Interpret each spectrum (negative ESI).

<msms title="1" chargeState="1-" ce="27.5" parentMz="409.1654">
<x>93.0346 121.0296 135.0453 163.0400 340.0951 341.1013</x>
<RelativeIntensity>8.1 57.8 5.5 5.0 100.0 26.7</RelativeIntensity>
<annotation>"C6H5O-" "C7H5O2-" "C8H7O2-" "C9H7O3-" "C19H16O6-•" ""</annotation>
</msms>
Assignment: C24H25O6-; most likely C24H26O6 as [M-H]-. No structure assigned. Confidence 0.99.
Chance of each structure for C24H26O6 [M-H]-: CC(C)=CCOc1ccc(C2OCC3C(c4ccc5c(c4)OCO5)OCC23)cc1O (in silico): 0.13; none of these: 0.87

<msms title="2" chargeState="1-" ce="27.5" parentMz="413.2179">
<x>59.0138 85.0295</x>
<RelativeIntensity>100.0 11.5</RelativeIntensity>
<annotation>"C2H3O2-" "C4H5O2-"</annotation>
</msms>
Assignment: C21H33O8-; most likely C21H34O8 as [M-H]-. No structure assigned. Confidence 0.97.
Chance of each structure for C21H34O8 [M-H]-: CC(=O)OC1C(OC(C)CCC2C(C)=CC(=O)CC2(C)C)OC(CO)C(O)C1O (in silico): 0.10; none of these: 0.90

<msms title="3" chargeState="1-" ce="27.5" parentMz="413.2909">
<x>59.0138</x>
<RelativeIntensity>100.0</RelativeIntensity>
<annotation>"C2H3O2-"</annotation>
</msms>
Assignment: C23H41O6-; most likely C23H42O6 as [M-H]-. No structure assigned. Confidence 0.91.

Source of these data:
Organism listed for the study: Zanthoxylum armatum
MS platform: Q Exactive
Data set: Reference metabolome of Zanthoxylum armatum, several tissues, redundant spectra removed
